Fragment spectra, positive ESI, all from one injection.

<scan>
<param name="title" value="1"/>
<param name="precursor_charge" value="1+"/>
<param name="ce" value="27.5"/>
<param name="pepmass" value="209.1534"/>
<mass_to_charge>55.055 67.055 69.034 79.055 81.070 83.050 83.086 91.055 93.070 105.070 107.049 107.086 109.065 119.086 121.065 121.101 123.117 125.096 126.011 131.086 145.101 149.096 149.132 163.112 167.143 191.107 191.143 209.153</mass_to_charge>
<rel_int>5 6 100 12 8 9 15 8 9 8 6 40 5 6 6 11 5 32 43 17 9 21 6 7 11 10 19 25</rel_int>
<label>"C4H7+ loss of C9H14O2" "C5H7+ loss of C8H14O2" "C4H5O+ loss of C9H16O" "C6H7+ loss of C7H14O2" "C6H9+ loss of C7H12O2" "C5H7O+ loss of C8H14O" "C6H11+ loss of C7H10O2" "C7H7+ loss of C6H14O2" "C7H9+ loss of C6H12O2" "C8H9+ loss of C5H12O2" "C7H7O+ loss of C6H14O" "C8H11+ loss of C5H10O2" "C7H9O+ loss of C6H12O" "C9H11+ loss of C4H10O2" "C8H9O+ loss of C5H12O" "C9H13+ loss of C4H8O2" "C9H15+ loss of C4H6O2" "C8H13O+ loss of C5H8O" "" "C10H11+ loss of C3H10O2" "C11H13+ loss of C2H8O2" "C10H13O+ loss of C3H8O" "C11H17+ loss of C2H4O2" "C11H15O+ loss of C2H6O" "C11H19O+ loss of C2H2O" "" "C13H19O+ loss of H2O" "C13H21O2+ precursor"</label>
</scan>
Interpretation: Ion formula C13H21O2+; adduct and structure open.

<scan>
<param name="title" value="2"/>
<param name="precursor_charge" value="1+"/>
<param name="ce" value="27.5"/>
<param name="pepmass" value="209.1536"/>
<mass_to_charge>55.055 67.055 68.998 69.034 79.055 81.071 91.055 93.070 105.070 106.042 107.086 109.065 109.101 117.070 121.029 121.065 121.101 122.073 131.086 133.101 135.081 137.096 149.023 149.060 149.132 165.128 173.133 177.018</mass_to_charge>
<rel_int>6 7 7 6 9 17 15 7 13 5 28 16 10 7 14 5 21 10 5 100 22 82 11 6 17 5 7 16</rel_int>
<label>"C4H7+ loss of C9H14O2" "C5H7+ loss of C8H14O2" "C3HO2+ loss of C10H20" "C4H5O+ loss of C9H16O" "C6H7+ loss of C7H14O2" "C6H9+ loss of C7H12O2" "C7H7+ loss of C6H14O2" "C7H9+ loss of C6H12O2" "C8H9+ loss of C5H12O2" "" "C8H11+ loss of C5H10O2" "C7H9O+ loss of C6H12O" "C8H13+ loss of C5H8O2" "" "" "C8H9O+ loss of C5H12O" "C9H13+ loss of C4H8O2" "" "C10H11+ loss of C3H10O2" "C10H13+ loss of C3H8O2" "C9H11O+ loss of C4H10O" "C9H13O+ loss of C4H8O" "" "" "C11H17+ loss of C2H4O2" "C11H17O+ loss of C2H4O" "C13H17+ loss of 2 H2O" ""</label>
</scan>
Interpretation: Ion formula C13H21O2+; adduct and structure open.

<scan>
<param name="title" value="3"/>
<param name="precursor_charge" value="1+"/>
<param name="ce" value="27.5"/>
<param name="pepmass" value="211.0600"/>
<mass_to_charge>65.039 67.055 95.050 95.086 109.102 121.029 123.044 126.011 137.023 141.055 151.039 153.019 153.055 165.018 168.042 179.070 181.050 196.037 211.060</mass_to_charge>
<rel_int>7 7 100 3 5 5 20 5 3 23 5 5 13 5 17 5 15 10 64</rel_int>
<label>"C5H5+ loss of C5H6O5" "C5H7+ loss of C5H4O5" "C6H7O+ loss of C4H4O4" "" "" "C7H5O2+ loss of C3H6O3" "C7H7O2+ loss of C3H4O3" "" "" "C7H9O3+ loss of C3H2O2" "C8H7O3+ loss of C2H4O2" "C7H5O4+ loss of C3H6O" "C8H9O3+ loss of C2H2O2" "C8H5O4+ loss of C2H6O" "C8H8O4+•" "" "C9H9O4+ loss of CH2O" "C9H8O5+•" "C10H11O5+ precursor"</label>
</scan>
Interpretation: Ion formula C10H11O5+; adduct and structure open.

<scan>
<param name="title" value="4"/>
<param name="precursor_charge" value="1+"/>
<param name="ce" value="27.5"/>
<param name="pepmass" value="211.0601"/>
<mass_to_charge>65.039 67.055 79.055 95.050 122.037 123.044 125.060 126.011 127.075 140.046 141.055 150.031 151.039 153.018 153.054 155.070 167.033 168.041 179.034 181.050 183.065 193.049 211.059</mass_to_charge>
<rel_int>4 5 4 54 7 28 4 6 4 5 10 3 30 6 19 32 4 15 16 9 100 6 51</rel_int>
<label>"" "C5H7+ loss of C5H4O5" "" "C6H7O+ loss of C4H4O4" "" "C7H7O2+ loss of C3H4O3" "" "" "" "" "C7H9O3+ loss of C3H2O2" "" "C8H7O3+ loss of C2H4O2" "C7H5O4+ loss of C3H6O" "C8H9O3+ loss of C2H2O2" "C8H11O3+ loss of C2O2" "" "C8H8O4+•" "C9H7O4+ loss of CH4O" "C9H9O4+ loss of CH2O" "C9H11O4+ loss of CO" "C10H9O4+ loss of H2O" "C10H11O5+ precursor"</label>
</scan>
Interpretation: Ion C10H11O5+, likely [M+H]+ of C10H10O5; structure open.
Ranked candidates for C10H10O5 [M+H]+: 4-hydroxy-6,7-dimethoxy-1-benzofuran-3-one, COc1cc(O)c2c(c1OC)OCC2=O: 0.07; 4,6-dimethoxy-1,3-benzodioxole-5-carbaldehyde, COc1cc2c(c(OC)c1C=O)OCO2: 0.05; 2-(4-hydroxy-3,5-dimethoxyphenyl)-2-oxoacetaldehyde, COc1cc(C(=O)C=O)cc(OC)c1O: 0.05; not listed: 0.83

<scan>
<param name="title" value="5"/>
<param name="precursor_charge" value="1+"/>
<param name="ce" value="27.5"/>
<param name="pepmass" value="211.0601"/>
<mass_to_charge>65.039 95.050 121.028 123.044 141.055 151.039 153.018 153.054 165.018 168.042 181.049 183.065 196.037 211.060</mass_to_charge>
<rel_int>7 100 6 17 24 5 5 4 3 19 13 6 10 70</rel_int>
<label>"C5H5+ loss of C5H6O5" "C6H7O+ loss of C4H4O4" "" "C7H7O2+ loss of C3H4O3" "C7H9O3+ loss of C3H2O2" "C8H7O3+ loss of C2H4O2" "C7H5O4+ loss of C3H6O" "" "" "C8H8O4+•" "" "C9H11O4+ loss of CO" "" "C10H11O5+ precursor"</label>
</scan>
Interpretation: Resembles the [M+H]+ spectrum of 3,4-Dimethoxy-5-hydroxybenzaldehyde (COc1cc(C=O)cc(O)c1OC, m/z 183.0652); the precursor differs by +CO. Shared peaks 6, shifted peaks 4. So [M+H]+ of C10H10O5. Treat the relationship as a lead only. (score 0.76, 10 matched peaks).

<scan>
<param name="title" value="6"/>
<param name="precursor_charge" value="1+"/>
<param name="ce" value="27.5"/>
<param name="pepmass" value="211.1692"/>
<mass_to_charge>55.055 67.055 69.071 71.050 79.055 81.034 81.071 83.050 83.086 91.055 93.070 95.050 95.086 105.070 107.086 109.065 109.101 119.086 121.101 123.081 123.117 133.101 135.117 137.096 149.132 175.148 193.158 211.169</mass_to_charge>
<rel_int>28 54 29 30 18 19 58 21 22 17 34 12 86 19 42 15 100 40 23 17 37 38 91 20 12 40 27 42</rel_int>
<label>"C4H7+ loss of C9H16O2" "C5H7+ loss of C8H16O2" "C5H9+ loss of C8H14O2" "C4H7O+ loss of C9H16O" "C6H7+ loss of C7H16O2" "C5H5O+ loss of C8H18O" "C6H9+ loss of C7H14O2" "C5H7O+ loss of C8H16O" "C6H11+ loss of C7H12O2" "C7H7+ loss of C6H16O2" "C7H9+ loss of C6H14O2" "C6H7O+ loss of C7H16O" "C7H11+ loss of C6H12O2" "C8H9+ loss of C5H14O2" "C8H11+ loss of C5H12O2" "C7H9O+ loss of C6H14O" "C8H13+ loss of C5H10O2" "" "C9H13+ loss of C4H10O2" "C8H11O+ loss of C5H12O" "C9H15+ loss of C4H8O2" "C10H13+ loss of C3H10O2" "C10H15+ loss of C3H8O2" "C9H13O+ loss of C4H10O" "C11H17+ loss of C2H6O2" "C13H19+ loss of 2 H2O" "C13H21O+ loss of H2O" "C13H23O2+ precursor"</label>
</scan>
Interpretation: Ion formula C13H23O2+; adduct and structure open.

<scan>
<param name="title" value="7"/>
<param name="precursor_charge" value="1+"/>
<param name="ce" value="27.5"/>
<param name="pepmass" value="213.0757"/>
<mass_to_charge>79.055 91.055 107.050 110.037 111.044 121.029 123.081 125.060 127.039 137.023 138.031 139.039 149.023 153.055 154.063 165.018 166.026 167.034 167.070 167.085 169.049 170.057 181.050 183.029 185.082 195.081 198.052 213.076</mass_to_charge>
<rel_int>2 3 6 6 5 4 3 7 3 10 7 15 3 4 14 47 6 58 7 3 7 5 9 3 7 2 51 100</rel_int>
<label>"" "C7H7+ loss of C3H6O5" "C7H7O+ loss of C3H6O4" "C6H6O2+•" "C6H7O2+ loss of C4H6O3" "C7H5O2+ loss of C3H8O3" "C8H11O+ loss of C2H2O4" "C7H9O2+ loss of C3H4O3" "C6H7O3+ loss of C4H6O2" "C7H5O3+ loss of C3H8O2" "C7H6O3+•" "C7H7O3+ loss of C3H6O2" "C8H5O3+ loss of C2H8O2" "C8H9O3+ loss of C2H4O2" "C8H10O3+•" "C8H5O4+ loss of C2H8O" "C8H6O4+•" "C8H7O4+ loss of C2H6O" "C9H11O3+ loss of CH2O2" "" "C8H9O4+ loss of C2H4O" "" "C9H9O4+ loss of CH4O" "C8H7O5+ loss of C2H6" "C9H13O4+ loss of CO" "" "C9H10O5+•" "C10H13O5+ precursor"</label>
</scan>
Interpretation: Ion C10H13O5+, likely [M+H]+ of C10H12O5; structure open.
Ranked candidates for C10H12O5 [M+H]+: 6-hydroxy-2,3,4-trimethoxybenzaldehyde, COc1cc(O)c(C=O)c(OC)c1OC: 0.05; Methyl syringate, COC(=O)c1cc(OC)c(O)c(OC)c1: 0.04; COC(=O)c1cc(O)c(OC)c(OC)c1: 0.03; not listed: 0.88

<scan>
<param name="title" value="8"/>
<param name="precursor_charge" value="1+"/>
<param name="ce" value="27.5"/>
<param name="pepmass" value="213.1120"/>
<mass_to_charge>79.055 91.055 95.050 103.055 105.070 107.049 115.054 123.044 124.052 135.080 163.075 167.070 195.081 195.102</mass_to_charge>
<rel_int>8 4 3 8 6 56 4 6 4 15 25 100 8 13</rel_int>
<label>"C6H7+ loss of C5H10O4" "C7H7+ loss of C4H10O4" "" "C8H7+ loss of C3H10O4" "C8H9+ loss of C3H8O4" "C7H7O+ loss of C4H10O3" "" "C7H7O2+ loss of C4H10O2" "" "C9H11O+ loss of C2H6O3" "C10H11O2+ loss of CH6O2" "C9H11O3+ loss of C2H6O" "" "C11H15O3+ loss of H2O"</label>
</scan>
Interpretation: Ion formula C11H17O4+; adduct and structure open. Class: Phenols.

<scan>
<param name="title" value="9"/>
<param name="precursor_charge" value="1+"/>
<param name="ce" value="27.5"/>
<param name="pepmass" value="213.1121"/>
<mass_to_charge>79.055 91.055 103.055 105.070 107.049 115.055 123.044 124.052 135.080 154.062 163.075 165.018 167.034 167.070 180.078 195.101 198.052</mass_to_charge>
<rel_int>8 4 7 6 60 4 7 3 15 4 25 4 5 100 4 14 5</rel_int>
<label>"C6H7+ loss of C5H10O4" "" "C8H7+ loss of C3H10O4" "C8H9+ loss of C3H8O4" "C7H7O+ loss of C4H10O3" "" "C7H7O2+ loss of C4H10O2" "" "C9H11O+ loss of C2H6O3" "" "C10H11O2+ loss of CH6O2" "" "" "C9H11O3+ loss of C2H6O" "" "C11H15O3+ loss of H2O" ""</label>
</scan>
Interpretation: Ion formula C11H17O4+; adduct and structure open. Class: Phenols.

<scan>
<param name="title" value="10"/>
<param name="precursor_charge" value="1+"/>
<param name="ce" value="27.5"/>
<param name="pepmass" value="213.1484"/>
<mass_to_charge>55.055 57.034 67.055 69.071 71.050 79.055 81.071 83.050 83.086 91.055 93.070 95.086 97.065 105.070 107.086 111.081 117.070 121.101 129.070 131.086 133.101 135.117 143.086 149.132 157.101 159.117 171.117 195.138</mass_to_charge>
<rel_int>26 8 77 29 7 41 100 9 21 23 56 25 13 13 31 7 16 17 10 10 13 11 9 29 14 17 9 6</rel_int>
<label>"C4H7+ loss of C8H14O3" "C3H5O+ loss of C9H16O2" "C5H7+ loss of C7H14O3" "C5H9+ loss of C7H12O3" "C4H7O+ loss of C8H14O2" "C6H7+ loss of C6H14O3" "C6H9+ loss of C6H12O3" "C5H7O+ loss of C7H14O2" "C6H11+ loss of C6H10O3" "C7H7+ loss of C5H14O3" "C7H9+ loss of C5H12O3" "C7H11+ loss of C5H10O3" "C6H9O+ loss of C6H12O2" "C8H9+ loss of C4H12O3" "C8H11+ loss of C4H10O3" "C7H11O+ loss of C5H10O2" "C9H9+ loss of C3H12O3" "C9H13+ loss of C3H8O3" "C10H9+ loss of C2H12O3" "C10H11+ loss of C2H10O3" "C10H13+ loss of C2H8O3" "C10H15+ loss of C2H6O3" "C11H11+ loss of CH10O3" "C11H17+ loss of CH2O2 + H2O" "" "C12H15+ loss of 3 H2O" "" "C12H19O2+ loss of H2O"</label>
</scan>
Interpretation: Ion formula C12H21O3+; adduct and structure open.
Ranked candidates for C12H22O4 [M+H-H2O]+: Dodecanedioic acid, O=C(O)CCCCCCCCCCC(=O)O: 0.13; not listed: 0.87

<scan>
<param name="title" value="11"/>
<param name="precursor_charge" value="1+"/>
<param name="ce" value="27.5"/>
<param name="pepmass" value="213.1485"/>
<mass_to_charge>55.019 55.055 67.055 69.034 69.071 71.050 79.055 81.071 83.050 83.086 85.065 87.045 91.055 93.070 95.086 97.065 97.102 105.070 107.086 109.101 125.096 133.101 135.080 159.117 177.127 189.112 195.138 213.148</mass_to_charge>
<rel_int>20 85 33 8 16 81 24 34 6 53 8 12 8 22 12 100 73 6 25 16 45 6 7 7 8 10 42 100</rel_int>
<label>"C3H3O+ loss of C9H18O2" "C4H7+ loss of C8H14O3" "C5H7+ loss of C7H14O3" "C4H5O+ loss of C8H16O2" "C5H9+ loss of C7H12O3" "C4H7O+ loss of C8H14O2" "C6H7+ loss of C6H14O3" "C6H9+ loss of C6H12O3" "C5H7O+ loss of C7H14O2" "C6H11+ loss of C6H10O3" "C5H9O+ loss of C7H12O2" "C4H7O2+ loss of C8H14O" "C7H7+ loss of C5H14O3" "C7H9+ loss of C5H12O3" "C7H11+ loss of C5H10O3" "C6H9O+ loss of C6H12O2" "C7H13+ loss of C5H8O3" "C8H9+ loss of C4H12O3" "C8H11+ loss of C4H10O3" "C8H13+ loss of C4H8O3" "C8H13O+ loss of C4H8O2" "C10H13+ loss of C2H8O3" "C9H11O+ loss of C3H10O2" "C12H15+ loss of 3 H2O" "C12H17O+ loss of 2 H2O" "" "C12H19O2+ loss of H2O" "C12H21O3+ precursor"</label>
</scan>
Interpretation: Ion formula C12H21O3+; adduct and structure open.

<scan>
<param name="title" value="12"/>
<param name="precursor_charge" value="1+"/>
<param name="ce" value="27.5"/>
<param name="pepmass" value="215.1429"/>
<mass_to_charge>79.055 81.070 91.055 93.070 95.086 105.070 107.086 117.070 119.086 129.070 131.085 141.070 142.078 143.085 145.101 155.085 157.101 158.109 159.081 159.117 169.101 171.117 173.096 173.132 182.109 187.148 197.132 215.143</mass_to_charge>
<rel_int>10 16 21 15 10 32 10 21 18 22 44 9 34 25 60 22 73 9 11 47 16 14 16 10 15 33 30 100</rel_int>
<label>"C6H7+ loss of C9H12O" "C6H9+ loss of C9H10O" "C7H7+ loss of C8H12O" "C7H9+ loss of C8H10O" "C7H11+ loss of C8H8O" "C8H9+ loss of C7H10O" "C8H11+ loss of C7H8O" "C9H9+ loss of C6H10O" "C9H11+ loss of C6H8O" "C10H9+ loss of C5H10O" "C10H11+ loss of C5H8O" "C11H9+ loss of C4H10O" "C11H10+•" "C11H11+ loss of C4H8O" "C11H13+ loss of C4H6O" "C12H11+ loss of C3H8O" "C12H13+ loss of C3H6O" "C12H14+•" "C11H11O+ loss of C4H8" "C12H15+ loss of C3H4O" "C13H13+ loss of C2H6O" "C13H15+ loss of C2H4O" "C12H13O+ loss of C3H6" "C13H17+ loss of C2H2O" "C14H14+•" "C14H19+ loss of CO" "C15H17+ loss of H2O" "C15H19O+ precursor"</label>
</scan>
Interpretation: Ion formula C15H19O+; adduct and structure open. Class: Prenol lipids.

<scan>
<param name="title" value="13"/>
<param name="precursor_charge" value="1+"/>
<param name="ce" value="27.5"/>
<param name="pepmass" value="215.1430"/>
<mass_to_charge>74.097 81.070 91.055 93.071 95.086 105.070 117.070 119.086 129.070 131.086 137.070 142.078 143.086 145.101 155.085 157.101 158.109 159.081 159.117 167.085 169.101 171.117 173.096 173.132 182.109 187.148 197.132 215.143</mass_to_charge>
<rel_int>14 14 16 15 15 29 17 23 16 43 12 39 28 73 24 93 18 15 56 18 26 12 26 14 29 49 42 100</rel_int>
<label>"" "C6H9+ loss of C9H10O" "C7H7+ loss of C8H12O" "C7H9+ loss of C8H10O" "C7H11+ loss of C8H8O" "C8H9+ loss of C7H10O" "C9H9+ loss of C6H10O" "C9H11+ loss of C6H8O" "C10H9+ loss of C5H10O" "C10H11+ loss of C5H8O" "" "C11H10+•" "C11H11+ loss of C4H8O" "C11H13+ loss of C4H6O" "C12H11+ loss of C3H8O" "C12H13+ loss of C3H6O" "C12H14+•" "C11H11O+ loss of C4H8" "C12H15+ loss of C3H4O" "C13H11+ loss of C2H8O" "C13H13+ loss of C2H6O" "C13H15+ loss of C2H4O" "C12H13O+ loss of C3H6" "C13H17+ loss of C2H2O" "C14H14+•" "C14H19+ loss of CO" "C15H17+ loss of H2O" "C15H19O+ precursor"</label>
</scan>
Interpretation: Ion formula C15H19O+; adduct and structure open. Class: Prenol lipids.

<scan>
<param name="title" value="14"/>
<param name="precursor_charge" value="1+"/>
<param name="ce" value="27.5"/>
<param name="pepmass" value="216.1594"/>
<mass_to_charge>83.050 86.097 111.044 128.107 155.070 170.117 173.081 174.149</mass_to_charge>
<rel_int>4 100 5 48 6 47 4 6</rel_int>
<label>"" "C5H12N+ loss of C6H10O3" "" "C7H14NO+ loss of C4H8O2" "" "C9H16NO2+ loss of C2H6O" "" "C9H20NO2+ loss of C2H2O"</label>
</scan>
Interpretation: [M+H]+ of Ethyl 3-(N-butylacetamido)propionate (C11H21NO3); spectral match. CCCCN(CCC(=O)OCC)C(C)=O. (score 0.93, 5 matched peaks).

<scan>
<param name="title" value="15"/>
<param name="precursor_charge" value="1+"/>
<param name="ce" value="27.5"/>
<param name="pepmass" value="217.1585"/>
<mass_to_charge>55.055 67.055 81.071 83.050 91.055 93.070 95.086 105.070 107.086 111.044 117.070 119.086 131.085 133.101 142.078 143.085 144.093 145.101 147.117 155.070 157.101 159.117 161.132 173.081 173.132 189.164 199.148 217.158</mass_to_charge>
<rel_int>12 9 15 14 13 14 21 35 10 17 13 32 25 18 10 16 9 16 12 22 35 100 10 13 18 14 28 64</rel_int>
<label>"C4H7+ loss of C11H14O" "C5H7+ loss of C10H14O" "C6H9+ loss of C9H12O" "C5H7O+ loss of C10H14" "C7H7+ loss of C8H14O" "C7H9+ loss of C8H12O" "C7H11+ loss of C8H10O" "C8H9+ loss of C7H12O" "C8H11+ loss of C7H10O" "" "C9H9+ loss of C6H12O" "C9H11+ loss of C6H10O" "C10H11+ loss of C5H10O" "C10H13+ loss of C5H8O" "" "C11H11+ loss of C4H10O" "" "C11H13+ loss of C4H8O" "C11H15+ loss of C4H6O" "" "C12H13+ loss of C3H8O" "C12H15+ loss of C3H6O" "C12H17+ loss of C3H4O" "" "C13H17+ loss of C2H4O" "C14H21+ loss of CO" "C15H19+ loss of H2O" "C15H21O+ precursor"</label>
</scan>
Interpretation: Ion formula C15H21O+; adduct and structure open.

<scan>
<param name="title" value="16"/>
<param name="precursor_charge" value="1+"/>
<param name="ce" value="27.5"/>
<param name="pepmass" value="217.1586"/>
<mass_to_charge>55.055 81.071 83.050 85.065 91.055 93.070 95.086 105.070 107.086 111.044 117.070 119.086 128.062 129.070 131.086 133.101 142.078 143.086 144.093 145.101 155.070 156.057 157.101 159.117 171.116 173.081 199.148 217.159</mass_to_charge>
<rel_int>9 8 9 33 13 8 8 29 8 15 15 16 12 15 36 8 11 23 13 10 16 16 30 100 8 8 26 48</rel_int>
<label>"C4H7+ loss of C11H14O" "C6H9+ loss of C9H12O" "C5H7O+ loss of C10H14" "C5H9O+ loss of C10H12" "C7H7+ loss of C8H14O" "C7H9+ loss of C8H12O" "C7H11+ loss of C8H10O" "C8H9+ loss of C7H12O" "C8H11+ loss of C7H10O" "" "C9H9+ loss of C6H12O" "C9H11+ loss of C6H10O" "C10H8+•" "C10H9+ loss of C5H12O" "C10H11+ loss of C5H10O" "C10H13+ loss of C5H8O" "C11H10+•" "C11H11+ loss of C4H10O" "C11H12+•" "C11H13+ loss of C4H8O" "" "" "C12H13+ loss of C3H8O" "C12H15+ loss of C3H6O" "C13H15+ loss of C2H6O" "" "C15H19+ loss of H2O" "C15H21O+ precursor"</label>
</scan>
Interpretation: Ion formula C15H21O+; adduct and structure open.

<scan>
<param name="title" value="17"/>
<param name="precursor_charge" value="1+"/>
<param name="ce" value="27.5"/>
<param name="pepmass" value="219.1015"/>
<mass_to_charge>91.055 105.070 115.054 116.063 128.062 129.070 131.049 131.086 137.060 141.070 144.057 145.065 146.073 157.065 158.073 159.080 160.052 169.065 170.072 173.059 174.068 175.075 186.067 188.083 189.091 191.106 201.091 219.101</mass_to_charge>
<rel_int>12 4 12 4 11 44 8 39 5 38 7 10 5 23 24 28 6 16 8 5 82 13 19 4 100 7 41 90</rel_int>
<label>"C7H7+ loss of C6H8O3" "C8H9+ loss of C5H6O3" "C9H7+ loss of C4H8O3" "" "C10H8+•" "C10H9+ loss of C3H6O3" "C9H7O+ loss of C4H8O2" "C10H11+ loss of C3H4O3" "C8H9O2+ loss of C5H6O" "C11H9+ loss of C2H6O3" "" "C10H9O+ loss of C3H6O2" "" "C11H9O+ loss of C2H6O2" "C11H10O+•" "C11H11O+ loss of C2H4O2" "" "C12H9O+ loss of CH6O2" "" "C11H9O2+ loss of C2H6O" "C11H10O2+•" "C11H11O2+ loss of C2H4O" "C12H10O2+•" "" "C12H13O2+ loss of CH2O" "C12H15O2+ loss of CO" "C13H13O2+ loss of H2O" "C13H15O3+ precursor"</label>
</scan>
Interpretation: Ion formula C13H15O3+; adduct and structure open.

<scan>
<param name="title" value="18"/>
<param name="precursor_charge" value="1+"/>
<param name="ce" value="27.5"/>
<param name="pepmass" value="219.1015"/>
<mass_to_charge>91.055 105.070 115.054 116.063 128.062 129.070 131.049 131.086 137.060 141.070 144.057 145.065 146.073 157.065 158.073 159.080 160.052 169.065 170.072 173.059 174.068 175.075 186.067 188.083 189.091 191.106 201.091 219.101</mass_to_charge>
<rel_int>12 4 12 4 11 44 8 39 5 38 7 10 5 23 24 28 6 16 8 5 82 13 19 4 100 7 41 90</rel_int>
<label>"C7H7+ loss of C6H8O3" "C8H9+ loss of C5H6O3" "C9H7+ loss of C4H8O3" "" "C10H8+•" "C10H9+ loss of C3H6O3" "C9H7O+ loss of C4H8O2" "C10H11+ loss of C3H4O3" "C8H9O2+ loss of C5H6O" "C11H9+ loss of C2H6O3" "" "C10H9O+ loss of C3H6O2" "" "C11H9O+ loss of C2H6O2" "C11H10O+•" "C11H11O+ loss of C2H4O2" "" "C12H9O+ loss of CH6O2" "" "C11H9O2+ loss of C2H6O" "C11H10O2+•" "C11H11O2+ loss of C2H4O" "C12H10O2+•" "" "C12H13O2+ loss of CH2O" "C12H15O2+ loss of CO" "C13H13O2+ loss of H2O" "C13H15O3+ precursor"</label>
</scan>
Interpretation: Ion formula C13H15O3+; adduct and structure open.

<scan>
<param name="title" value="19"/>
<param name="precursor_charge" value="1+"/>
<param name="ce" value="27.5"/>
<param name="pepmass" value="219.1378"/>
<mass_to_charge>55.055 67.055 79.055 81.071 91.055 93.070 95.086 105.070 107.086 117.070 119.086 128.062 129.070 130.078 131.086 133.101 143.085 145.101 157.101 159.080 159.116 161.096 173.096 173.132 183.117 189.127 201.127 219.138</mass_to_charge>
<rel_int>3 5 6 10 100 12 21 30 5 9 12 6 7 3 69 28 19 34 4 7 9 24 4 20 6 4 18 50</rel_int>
<label>"" "C5H7+ loss of C9H12O2" "C6H7+ loss of C8H12O2" "C6H9+ loss of C8H10O2" "C7H7+ loss of C7H12O2" "C7H9+ loss of C7H10O2" "C7H11+ loss of C7H8O2" "C8H9+ loss of C6H10O2" "C8H11+ loss of C6H8O2" "C9H9+ loss of C5H10O2" "C9H11+ loss of C5H8O2" "" "C10H9+ loss of C4H10O2" "" "C10H11+ loss of C4H8O2" "C10H13+ loss of C4H6O2" "C11H11+ loss of C3H8O2" "C11H13+ loss of C3H6O2" "" "C11H11O+ loss of C3H8O" "C12H15+ loss of C2H4O2" "C11H13O+ loss of C3H6O" "" "C13H17+ loss of CH2O2" "C14H15+ loss of 2 H2O" "C13H17O+ loss of CH2O" "C14H17O+ loss of H2O" "C14H19O2+ precursor"</label>
</scan>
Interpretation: Ion formula C14H19O2+; adduct and structure open.

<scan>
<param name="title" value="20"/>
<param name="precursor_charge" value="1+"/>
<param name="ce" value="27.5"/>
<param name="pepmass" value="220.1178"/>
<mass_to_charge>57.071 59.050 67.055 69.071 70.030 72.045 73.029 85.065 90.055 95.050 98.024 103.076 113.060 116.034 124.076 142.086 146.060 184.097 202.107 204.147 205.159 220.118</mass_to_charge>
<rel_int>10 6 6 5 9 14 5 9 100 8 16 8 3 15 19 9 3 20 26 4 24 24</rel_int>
<label>"C4H9+ loss of C5H9NO5" "C3H7O+ loss of C6H11NO4" "C5H7+ loss of C4H11NO5" "C5H9+ loss of C4H9NO5" "C3H4NO+ loss of C6H14O4" "C3H6NO+ loss of C6H12O4" "C3H5O2+ loss of C6H13NO3" "C5H9O+ loss of C4H9NO4" "C3H8NO2+ loss of C6H10O3" "C6H7O+ loss of C3H11NO4" "C4H4NO2+ loss of C5H14O3" "C5H11O2+ loss of C4H7NO3" "C6H9O2+ loss of C3H9NO3" "C4H6NO3+ loss of C5H12O2" "C7H10NO+ loss of C2H8O4" "C7H12NO2+ loss of C2H6O3" "" "C9H14NO3+ loss of 2 H2O" "C9H16NO4+ loss of H2O" "" "" "C9H18NO5+ precursor"</label>
</scan>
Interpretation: Level 2: pantothenic acid | C9H17NO5 | [M+H]+ | CC(C)(CO)C(O)C(=O)NCCC(=O)O. (Organic oxygen compounds / Organooxygen compounds).

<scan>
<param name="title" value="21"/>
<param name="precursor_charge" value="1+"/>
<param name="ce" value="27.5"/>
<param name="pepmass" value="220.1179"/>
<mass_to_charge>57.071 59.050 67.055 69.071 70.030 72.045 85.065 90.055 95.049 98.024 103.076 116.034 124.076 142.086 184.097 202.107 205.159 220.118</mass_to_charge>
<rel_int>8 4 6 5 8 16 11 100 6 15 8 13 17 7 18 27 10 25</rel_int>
<label>"C4H9+ loss of C5H9NO5" "C3H7O+ loss of C6H11NO4" "C5H7+ loss of C4H11NO5" "C5H9+ loss of C4H9NO5" "C3H4NO+ loss of C6H14O4" "C3H6NO+ loss of C6H12O4" "C5H9O+ loss of C4H9NO4" "C3H8NO2+ loss of C6H10O3" "C6H7O+ loss of C3H11NO4" "C4H4NO2+ loss of C5H14O3" "C5H11O2+ loss of C4H7NO3" "C4H6NO3+ loss of C5H12O2" "C7H10NO+ loss of C2H8O4" "C7H12NO2+ loss of C2H6O3" "C9H14NO3+ loss of 2 H2O" "C9H16NO4+ loss of H2O" "" "C9H18NO5+ precursor"</label>
</scan>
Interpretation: [M+H]+, C9H17NO5, CC(C)(CO)C(O)C(=O)NCCC(=O)O, pantothenic acid [level 2]. (Organic oxygen compounds > Organooxygen compounds).

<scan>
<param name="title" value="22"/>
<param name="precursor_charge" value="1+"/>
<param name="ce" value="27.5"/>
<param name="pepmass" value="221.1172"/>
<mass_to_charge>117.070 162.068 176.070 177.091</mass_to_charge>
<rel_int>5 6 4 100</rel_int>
<label>"C9H9+ loss of C4H8O3" "" "" "C11H13O2+ loss of C2H4O"</label>
</scan>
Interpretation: Ion formula C13H17O3+; adduct and structure open.
